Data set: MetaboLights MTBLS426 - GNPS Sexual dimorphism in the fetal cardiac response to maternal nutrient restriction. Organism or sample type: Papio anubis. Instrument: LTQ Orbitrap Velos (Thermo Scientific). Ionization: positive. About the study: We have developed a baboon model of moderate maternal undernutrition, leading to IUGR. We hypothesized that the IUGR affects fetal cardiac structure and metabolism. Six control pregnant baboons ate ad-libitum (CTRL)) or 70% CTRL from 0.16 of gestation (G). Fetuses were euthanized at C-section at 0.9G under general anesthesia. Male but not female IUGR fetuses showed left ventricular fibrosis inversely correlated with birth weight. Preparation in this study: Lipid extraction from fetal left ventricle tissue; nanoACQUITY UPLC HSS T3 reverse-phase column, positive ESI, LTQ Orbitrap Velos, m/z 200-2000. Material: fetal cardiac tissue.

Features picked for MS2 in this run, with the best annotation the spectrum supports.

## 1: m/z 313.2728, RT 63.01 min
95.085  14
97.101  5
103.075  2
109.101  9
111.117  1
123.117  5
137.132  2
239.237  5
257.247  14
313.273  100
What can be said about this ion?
Ion formula C19H37O3+; adduct and structure open.
Peaks: 95.085 C7H11+ | 97.101 C7H13+ | 103.075 C5H11O2+ | 109.101 C8H13+ | 111.117 C8H15+ | 123.117 C9H15+ (C10H22O3 lost) | 137.132 C10H17+ (C9H20O3 lost) | 239.237 C16H31O+ (C3H6O2 lost) | 257.247 C16H33O2+ (C3H4O lost) | 313.273 precursor

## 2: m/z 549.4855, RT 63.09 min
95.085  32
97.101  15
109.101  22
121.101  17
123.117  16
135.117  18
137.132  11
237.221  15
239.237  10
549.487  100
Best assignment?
Ion formula C35H65O4+; adduct and structure open. Likely class: Glycerolipids.
Peaks: 95.085 C7H11+ | 97.101 C7H13+ | 109.101 C8H13+ | 121.101 C9H13+ | 123.117 C9H15+ | 135.117 C10H15+ | 137.132 C10H17+ | 237.221 C16H29O+ | 239.237 C16H31O+ | 549.487 precursor

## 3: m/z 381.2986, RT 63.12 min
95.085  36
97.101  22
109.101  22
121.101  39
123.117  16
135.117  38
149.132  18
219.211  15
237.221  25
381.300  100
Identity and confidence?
Ion formula C23H41O4+; adduct and structure open.
Peaks: 95.085 C7H11+ | 97.101 C7H13+ | 109.101 C8H13+ | 121.101 C9H13+ | 123.117 C9H15+ | 135.117 C10H15+ | 149.132 C11H17+ | 219.211 C16H27+ (C7H14O4 lost) | 237.221 C16H29O+ (C7H12O3 lost) | 381.300 precursor

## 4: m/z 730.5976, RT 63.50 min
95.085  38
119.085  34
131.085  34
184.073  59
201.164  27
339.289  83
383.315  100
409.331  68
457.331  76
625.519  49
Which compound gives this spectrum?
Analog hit: DG 38:5 | [M+NH4]+ | delta +70.0419 | +C4H6O. Formula C45H76O6, [M+NH4]+. Treat the relationship as a lead only.
Peaks: 95.085 C7H11+ | 119.085 C9H11+ | 131.085 C10H11+ | 201.164 C15H21+ | 339.289 C21H39O3+ | 383.315 C23H43O4+ | 409.331 C25H45O4+ | 457.331 C29H45O4+ | 625.519 C41H69O4+ (C4H11NO2 lost)

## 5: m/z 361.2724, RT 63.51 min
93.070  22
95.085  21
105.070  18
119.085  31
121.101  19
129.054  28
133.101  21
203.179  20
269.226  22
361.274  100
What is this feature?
Ion formula C23H37O3+; adduct and structure open.
Peaks: 93.070 C7H9+ | 95.085 C7H11+ | 105.070 C8H9+ | 119.085 C9H11+ | 121.101 C9H13+ | 129.054 C6H9O3+ | 133.101 C10H13+ | 203.179 C15H23+ (C8H14O3 lost) | 269.226 C20H29+ (C3H8O3 lost) | 361.274 precursor
